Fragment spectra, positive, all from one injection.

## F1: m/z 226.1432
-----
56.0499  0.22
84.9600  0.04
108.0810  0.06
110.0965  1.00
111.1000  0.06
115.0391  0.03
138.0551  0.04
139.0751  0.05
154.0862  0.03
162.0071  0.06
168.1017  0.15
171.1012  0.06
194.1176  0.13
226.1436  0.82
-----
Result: The ion is C12H20NO3+. Possibly formed in the source. tR 11.3 min.
Peaks: 226.1436 C12H20NO3+ precursor | 194.1176 C11H16NO2+ | 171.1012 C9H15O3+ | 168.1017 C9H14NO2+ | 139.0751 C8H11O2+ | 110.0965 C7H12N+ | 108.0810 C7H10N+ | 56.0499 C3H6N+

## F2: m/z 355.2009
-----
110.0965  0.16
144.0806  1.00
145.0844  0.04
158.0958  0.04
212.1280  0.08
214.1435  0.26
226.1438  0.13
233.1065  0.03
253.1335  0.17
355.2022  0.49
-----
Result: The ion is C21H27N2O3+. tR 11.3 min.
Peaks: 355.2022 C21H27N2O3+ precursor | 253.1335 C16H17N2O+ | 226.1438 C12H20NO3+ | 214.1435 C11H20NO3+ | 212.1280 C11H18NO3+ | 144.0806 C10H10N+ | 110.0965 C7H12N+

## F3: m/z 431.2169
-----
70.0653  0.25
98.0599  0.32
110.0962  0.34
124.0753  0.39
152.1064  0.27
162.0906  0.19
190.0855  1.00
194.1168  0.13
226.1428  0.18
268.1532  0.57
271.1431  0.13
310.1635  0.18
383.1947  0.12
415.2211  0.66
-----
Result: Ion C23H31N2O6+, likely [M+H]+ of C23H30N2O6; structure open. tR 11.3 min.
Peaks: 383.1947 C22H27N2O4+ | 310.1635 C16H24NO5+ | 271.1431 C16H19N2O2+ | 268.1532 C14H22NO4+ | 226.1428 C12H20NO3+ | 194.1168 C11H16NO2+ | 190.0855 C11H12NO2+ | 162.0906 C10H12NO+ | 152.1064 C9H14NO+ | 124.0753 C7H10NO+ | 110.0962 C7H12N+ | 98.0599 C5H8NO+ | 70.0653 C4H8N+

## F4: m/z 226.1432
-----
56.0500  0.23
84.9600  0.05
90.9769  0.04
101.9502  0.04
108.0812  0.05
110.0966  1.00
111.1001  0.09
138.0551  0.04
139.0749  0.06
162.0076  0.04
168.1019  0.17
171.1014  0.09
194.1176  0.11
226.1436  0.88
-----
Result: The ion is C12H20NO3+. Possibly formed in the source. tR 11.2 min.
Peaks: 226.1436 C12H20NO3+ precursor | 194.1176 C11H16NO2+ | 171.1014 C9H15O3+ | 168.1019 C9H14NO2+ | 139.0749 C8H11O2+ | 138.0551 C7H8NO2+ | 110.0966 C7H12N+ | 108.0812 C7H10N+ | 56.0500 C3H6N+

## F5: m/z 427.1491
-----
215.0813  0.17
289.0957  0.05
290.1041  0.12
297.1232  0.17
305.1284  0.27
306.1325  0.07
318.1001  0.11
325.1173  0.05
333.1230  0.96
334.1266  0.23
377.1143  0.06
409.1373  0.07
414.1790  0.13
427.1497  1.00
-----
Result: Ion C22H23N2O7+, likely [M+H]+ of C22H22N2O7; structure open. tR 11.2 min.
Peaks: 427.1497 C22H23N2O7+ precursor | 409.1373 C22H21N2O6+ | 377.1143 C21H17N2O5+ | 333.1230 C20H17N2O3+ | 325.1173 C18H17N2O4+ | 318.1001 C19H14N2O3+• | 305.1284 C19H17N2O2+ | 297.1232 C17H17N2O3+ | 290.1041 C15H16NO5+ | 289.0957 C18H13N2O2+ | 215.0813 C12H11N2O2+

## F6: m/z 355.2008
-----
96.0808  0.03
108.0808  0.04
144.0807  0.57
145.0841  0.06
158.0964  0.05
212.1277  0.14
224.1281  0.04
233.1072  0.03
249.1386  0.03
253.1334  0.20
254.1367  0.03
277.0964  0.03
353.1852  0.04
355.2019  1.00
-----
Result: The ion is C21H27N2O3+. tR 11.3 min.
Peaks: 355.2019 C21H27N2O3+ precursor | 253.1334 C16H17N2O+ | 249.1386 C17H17N2+ | 224.1281 C12H18NO3+ | 212.1277 C11H18NO3+ | 158.0964 C11H12N+ | 144.0807 C10H10N+ | 108.0808 C7H10N+ | 96.0808 C6H10N+

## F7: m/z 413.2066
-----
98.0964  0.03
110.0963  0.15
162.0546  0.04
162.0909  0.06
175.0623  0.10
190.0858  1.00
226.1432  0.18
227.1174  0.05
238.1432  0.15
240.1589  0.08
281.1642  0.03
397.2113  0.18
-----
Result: Ion C23H29N2O5+, likely [M+H]+ of C23H28N2O5; structure open. tR 11.3 min.
Peaks: 240.1589 C13H22NO3+ | 238.1432 C13H20NO3+ | 227.1174 C14H15N2O+ | 226.1432 C12H20NO3+ | 190.0858 C11H12NO2+ | 175.0623 C10H9NO2+• | 162.0909 C10H12NO+ | 110.0963 C7H12N+

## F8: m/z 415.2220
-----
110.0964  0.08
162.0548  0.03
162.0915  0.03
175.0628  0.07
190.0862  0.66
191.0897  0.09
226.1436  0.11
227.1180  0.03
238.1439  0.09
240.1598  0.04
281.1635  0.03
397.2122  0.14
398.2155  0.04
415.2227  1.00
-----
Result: C23H30N2O5, seen as [M+H]+. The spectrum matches 7-Hydroxymitragynine, CCC1CN2CCC3(O)C(=Nc4cccc(OC)c43)C2CC1C(=COC)C(=O)OC (MSI level 2). May be an in-source fragment of F3. tR 11.3 min.
Peaks: 415.2227 C23H31N2O5+ precursor | 397.2122 C23H29N2O4+ | 281.1635 C18H21N2O+ | 240.1598 C13H22NO3+ | 238.1439 C13H20NO3+ | 227.1180 C14H15N2O+ | 226.1436 C12H20NO3+ | 190.0862 C11H12NO2+ | 175.0628 C10H9NO2+• | 162.0915 C10H12NO+ | 162.0548 C9H8NO2+ | 110.0964 C7H12N+

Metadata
Source: Mitragyna speciosa
Acquired on: Q Exactive Plus
Material: leaf
Method: positive mode, Q Exactive Plus
Strain: red vein
Project: Mitragyna speciosa alkaloid fraction from MeOH crude extract
Repository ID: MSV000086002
